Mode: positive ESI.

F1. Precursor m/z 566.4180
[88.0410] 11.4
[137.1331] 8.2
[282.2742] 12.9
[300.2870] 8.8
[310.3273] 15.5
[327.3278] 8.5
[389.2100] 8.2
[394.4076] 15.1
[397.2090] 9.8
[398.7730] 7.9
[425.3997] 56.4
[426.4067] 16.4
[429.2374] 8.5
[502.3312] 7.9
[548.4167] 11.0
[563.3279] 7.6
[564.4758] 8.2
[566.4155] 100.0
lysophosphatidylethanolamine; LPE 24:0; C29H60NO7P; [M+H]+. RT = 8.9 min.
Peak assignments: 137.1331 C10H17+; 327.3278 C21H43O2+; 425.3997 C27H53O3+; 566.4155 C29H61NO7P+ (precursor)

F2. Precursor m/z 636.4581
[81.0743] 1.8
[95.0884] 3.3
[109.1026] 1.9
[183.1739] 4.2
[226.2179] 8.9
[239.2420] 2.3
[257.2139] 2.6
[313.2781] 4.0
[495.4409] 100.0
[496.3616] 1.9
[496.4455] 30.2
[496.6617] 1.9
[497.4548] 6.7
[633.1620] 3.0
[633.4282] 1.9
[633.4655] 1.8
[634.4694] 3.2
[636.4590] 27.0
[M+H]+ of PE 28:0, C33H66NO8P (rule-based lipid annotation). Only the total of carbons and double bonds is known. RT = 9.9 min.
Peak assignments: 183.1739 C12H23O+; 226.2179 C14H28NO+; 495.4409 C31H59O4+; 497.4548 C31H61O4+; 636.4590 C33H67NO8P+ (precursor)

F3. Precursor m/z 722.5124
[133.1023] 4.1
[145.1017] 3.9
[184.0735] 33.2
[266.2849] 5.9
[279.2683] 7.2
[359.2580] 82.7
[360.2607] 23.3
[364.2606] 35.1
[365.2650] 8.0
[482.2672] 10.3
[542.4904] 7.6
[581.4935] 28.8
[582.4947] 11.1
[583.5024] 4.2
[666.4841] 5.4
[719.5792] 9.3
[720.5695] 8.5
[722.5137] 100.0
Composition C41H73NO7P+; not identified further. Likely class: Glycerophospholipids. Confidence 1.00. RT = 11.0 min.
Peak assignments: 133.1023 C10H13+; 145.1017 C11H13+; 184.0735 C5H15NO4P+; 266.2849 C18H36N+; 279.2683 C19H35O+; 359.2580 C23H35O3+; 364.2606 C18H39NO4P+; 482.2672 C25H41NO6P+; 581.4935 C39H65O3+; 666.4841 C38H69NO6P+ (C3H4O lost); 722.5137 C41H73NO7P+ (precursor)

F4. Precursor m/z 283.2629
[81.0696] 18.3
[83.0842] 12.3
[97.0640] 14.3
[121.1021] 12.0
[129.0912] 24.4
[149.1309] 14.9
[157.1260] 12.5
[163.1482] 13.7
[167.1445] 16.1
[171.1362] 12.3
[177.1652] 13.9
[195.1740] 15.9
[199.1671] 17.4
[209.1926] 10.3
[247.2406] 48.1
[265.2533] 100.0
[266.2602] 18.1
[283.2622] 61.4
Composition C18H35O2+; not identified further. Confidence 1.00. RT = 7.9 min.
Peak assignments: 81.0696 C6H9+; 97.0640 C6H9O+; 121.1021 C9H13+; 129.0912 C7H13O2+; 195.1740 C13H23O+ (C5H12O lost); 265.2533 C18H33O+ (H2O lost); 283.2622 C18H35O2+ (precursor)

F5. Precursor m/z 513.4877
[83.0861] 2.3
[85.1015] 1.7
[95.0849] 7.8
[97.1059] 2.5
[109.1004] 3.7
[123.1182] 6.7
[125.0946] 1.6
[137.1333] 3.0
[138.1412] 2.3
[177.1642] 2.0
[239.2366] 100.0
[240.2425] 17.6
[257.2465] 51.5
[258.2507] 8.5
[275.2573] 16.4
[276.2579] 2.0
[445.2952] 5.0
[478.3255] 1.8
Composition C32H65O4+; not identified further. Likely class: Fatty Acyls. Confidence 1.00. RT = 7.7 min.
Peak assignments: 95.0849 C7H11+; 239.2366 C16H31O+; 257.2465 C16H33O2+; 275.2573 C16H35O3+

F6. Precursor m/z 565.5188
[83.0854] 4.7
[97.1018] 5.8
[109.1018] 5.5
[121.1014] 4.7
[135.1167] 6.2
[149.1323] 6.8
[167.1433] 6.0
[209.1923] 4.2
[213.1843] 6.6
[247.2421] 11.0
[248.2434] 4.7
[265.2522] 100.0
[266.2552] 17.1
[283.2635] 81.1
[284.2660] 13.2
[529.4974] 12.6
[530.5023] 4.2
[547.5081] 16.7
Composition C36H69O4+; not identified further. Likely class: Fatty Acyls. Confidence 1.00. RT = 8.0 min.
Peak assignments: 83.0854 C6H11+; 97.1018 C7H13+; 109.1018 C8H13+; 121.1014 C9H13+; 135.1167 C10H15+; 149.1323 C11H17+; 167.1433 C11H19O+; 213.1843 C13H25O2+; 247.2421 C18H31+; 265.2522 C18H33O+; 283.2635 C18H35O2+; 529.4974 C36H65O2+ (2 H2O lost); 547.5081 C36H67O3+ (H2O lost)

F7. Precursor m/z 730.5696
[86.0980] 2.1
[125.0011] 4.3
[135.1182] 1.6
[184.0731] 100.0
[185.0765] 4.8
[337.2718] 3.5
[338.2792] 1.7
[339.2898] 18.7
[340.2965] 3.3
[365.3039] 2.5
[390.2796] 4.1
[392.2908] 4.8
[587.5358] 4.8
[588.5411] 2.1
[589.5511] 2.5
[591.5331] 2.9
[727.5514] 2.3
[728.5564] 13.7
Composition C41H81NO7P+; not identified further. Likely class: Glycerophospholipids. Confidence 0.91. RT = 11.2 min.
Peak assignments: 184.0731 C5H15NO4P+; 339.2898 C21H39O3+; 392.2908 C20H43NO4P+

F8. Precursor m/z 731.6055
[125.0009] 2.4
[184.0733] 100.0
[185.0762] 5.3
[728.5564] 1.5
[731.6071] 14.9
Composition C41H84N2O6P+; not identified further. Likely class: Sphingolipids. Confidence 1.00. RT = 9.5 min.
Peak assignments: 184.0733 C5H15NO4P+; 731.6071 C41H84N2O6P+ (precursor)

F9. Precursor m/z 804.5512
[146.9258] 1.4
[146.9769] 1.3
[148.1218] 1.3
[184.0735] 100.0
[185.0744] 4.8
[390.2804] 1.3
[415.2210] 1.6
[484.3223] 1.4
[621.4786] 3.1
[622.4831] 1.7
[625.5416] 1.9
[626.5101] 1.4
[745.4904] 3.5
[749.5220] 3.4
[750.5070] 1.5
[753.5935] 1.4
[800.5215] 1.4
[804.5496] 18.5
PC 38:7, C46H78NO8P, [M+H]+; phosphatidylcholine by its class-specific fragments. RT = 8.3 min.
Peak assignments: 184.0735 C5H15NO4P+; 804.5496 C46H79NO8P+ (precursor)

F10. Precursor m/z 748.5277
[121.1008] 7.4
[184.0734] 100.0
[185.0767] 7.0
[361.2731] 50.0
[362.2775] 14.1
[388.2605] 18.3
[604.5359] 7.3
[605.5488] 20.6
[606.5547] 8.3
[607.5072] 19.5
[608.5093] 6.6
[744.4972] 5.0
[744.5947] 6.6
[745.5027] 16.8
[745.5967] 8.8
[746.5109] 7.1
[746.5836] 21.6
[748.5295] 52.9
Composition C43H75NO7P+; not identified further. Likely class: Glycerophospholipids. Confidence 1.00. RT = 11.0 min.
Peak assignments: 121.1008 C9H13+; 184.0734 C5H15NO4P+; 361.2731 C23H37O3+; 388.2605 C20H39NO4P+; 605.5488 C39H73O4+; 748.5295 C43H75NO7P+ (precursor)

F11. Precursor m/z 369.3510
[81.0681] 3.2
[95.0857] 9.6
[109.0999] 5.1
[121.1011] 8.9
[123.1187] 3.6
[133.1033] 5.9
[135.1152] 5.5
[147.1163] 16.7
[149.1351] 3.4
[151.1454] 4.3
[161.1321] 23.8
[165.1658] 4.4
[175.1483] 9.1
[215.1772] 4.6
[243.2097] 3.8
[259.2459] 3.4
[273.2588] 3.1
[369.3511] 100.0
Composition C27H45+; not identified further. Confidence 1.00. RT = 11.6 min.
Peak assignments: 95.0857 C7H11+; 121.1011 C9H13+; 147.1163 C11H15+; 161.1321 C12H17+; 175.1483 C13H19+; 243.2097 C18H27+; 273.2588 C20H33+ (C7H12 lost); 369.3511 C27H45+ (precursor)

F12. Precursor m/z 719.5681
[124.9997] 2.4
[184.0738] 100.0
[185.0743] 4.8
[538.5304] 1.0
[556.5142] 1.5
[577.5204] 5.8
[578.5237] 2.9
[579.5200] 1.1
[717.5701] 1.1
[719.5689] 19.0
Likely formula C39H79N2O7P ([M+H]+, ion C39H80N2O7P+). Confidence 0.91. RT = 10.2 min.
Peak assignments: 184.0738 C5H15NO4P+; 719.5689 C39H80N2O7P+ (precursor)

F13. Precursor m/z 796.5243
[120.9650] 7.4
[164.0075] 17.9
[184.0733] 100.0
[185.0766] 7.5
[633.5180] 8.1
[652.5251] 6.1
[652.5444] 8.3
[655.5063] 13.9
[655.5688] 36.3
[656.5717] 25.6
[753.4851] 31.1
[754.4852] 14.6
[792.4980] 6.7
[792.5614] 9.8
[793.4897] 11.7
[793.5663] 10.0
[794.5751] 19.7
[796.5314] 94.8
Composition C45H76NNaO7P+; not identified further. Likely class: Glycerophospholipids. This ion alone may not settle the call. Confidence 0.96. RT = 11.7 min.
Peak assignments: 164.0075 C6H5NaO4+•; 655.5063 C43H68NaO3+; 655.5688 C43H75O4+; 656.5717 C44H75NNaO+; 753.4851 C43H71NaO7P+ (C2H5N lost); 796.5314 C45H76NNaO7P+ (precursor)

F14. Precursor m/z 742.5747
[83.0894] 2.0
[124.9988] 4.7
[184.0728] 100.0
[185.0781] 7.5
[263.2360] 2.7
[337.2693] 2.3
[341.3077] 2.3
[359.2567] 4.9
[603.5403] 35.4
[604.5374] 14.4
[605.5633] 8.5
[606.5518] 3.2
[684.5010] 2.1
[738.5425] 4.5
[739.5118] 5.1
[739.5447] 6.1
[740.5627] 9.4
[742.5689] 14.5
[M+H]+ of PC O-34:3, C42H80NO7P (rule-based lipid annotation). RT = 10.3 min.
Peak assignments: 184.0728 C5H15NO4P+; 359.2567 C23H35O3+; 605.5633 C36H78O4P+

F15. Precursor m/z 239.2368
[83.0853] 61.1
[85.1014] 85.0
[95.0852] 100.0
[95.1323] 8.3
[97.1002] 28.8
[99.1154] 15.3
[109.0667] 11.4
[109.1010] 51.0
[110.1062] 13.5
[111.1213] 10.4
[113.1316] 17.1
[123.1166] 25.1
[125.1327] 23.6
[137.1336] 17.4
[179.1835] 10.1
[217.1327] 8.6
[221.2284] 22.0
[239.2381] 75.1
Composition C16H31O+; not identified further. Likely class: Fatty Acyls. May be an in-source fragment. Confidence 1.00. RT = 7.7 min.
Peak assignments: 83.0853 C6H11+; 85.1014 C6H13+; 95.0852 C7H11+; 109.1010 C8H13+; 113.1316 C8H17+; 123.1166 C9H15+; 125.1327 C9H17+; 137.1336 C10H17+; 239.2381 C16H31O+ (precursor)

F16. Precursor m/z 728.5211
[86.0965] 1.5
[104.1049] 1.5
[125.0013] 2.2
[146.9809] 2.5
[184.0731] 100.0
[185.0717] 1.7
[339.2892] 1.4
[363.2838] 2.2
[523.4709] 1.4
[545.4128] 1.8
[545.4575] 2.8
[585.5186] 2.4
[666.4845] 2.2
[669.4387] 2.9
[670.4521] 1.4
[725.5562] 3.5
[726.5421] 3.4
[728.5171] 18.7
Lipid PC 32:3 (C40H74NO8P, [M+H]+); chains and positions are not fixed. Confidence 0.94. RT = 8.0 min.
Peak assignments: 184.0731 C5H15NO4P+; 728.5171 C40H75NO8P+ (precursor)

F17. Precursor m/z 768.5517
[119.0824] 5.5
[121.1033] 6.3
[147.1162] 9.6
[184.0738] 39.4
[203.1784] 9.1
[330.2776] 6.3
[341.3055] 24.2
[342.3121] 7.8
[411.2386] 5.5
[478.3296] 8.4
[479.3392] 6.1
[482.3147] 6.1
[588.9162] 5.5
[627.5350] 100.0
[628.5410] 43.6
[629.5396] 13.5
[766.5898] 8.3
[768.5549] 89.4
Composition C43H79NO8P+; not identified further. Likely class: Glycerophospholipids. Confidence 0.98. RT = 7.2 min.
Peak assignments: 147.1162 C11H15+; 184.0738 C5H15NO4P+; 341.3055 C21H41O3+; 478.3296 C24H49NO6P+; 627.5350 C41H71O4+; 768.5549 C43H79NO8P+ (precursor)

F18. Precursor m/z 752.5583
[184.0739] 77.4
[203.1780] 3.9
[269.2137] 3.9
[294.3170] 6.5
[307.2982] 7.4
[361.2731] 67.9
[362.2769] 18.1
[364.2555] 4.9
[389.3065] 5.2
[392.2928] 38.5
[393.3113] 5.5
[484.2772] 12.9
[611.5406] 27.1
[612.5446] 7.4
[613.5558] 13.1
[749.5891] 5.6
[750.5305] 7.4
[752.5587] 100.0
Composition C43H79NO7P+; not identified further. Likely class: Glycerophospholipids. Confidence 1.00. RT = 10.4 min.
Peak assignments: 184.0739 C5H15NO4P+; 294.3170 C20H40N+; 307.2982 C21H39O+; 361.2731 C23H37O3+; 389.3065 C25H41O3+; 392.2928 C20H43NO4P+; 393.3113 C21H46O4P+; 611.5406 C41H71O3+; 613.5558 C41H73O3+; 752.5587 C43H79NO7P+ (precursor)

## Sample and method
Source: Mus musculus
Acquired on: maXis
This injection: health: autism spectrum disorder model
Study: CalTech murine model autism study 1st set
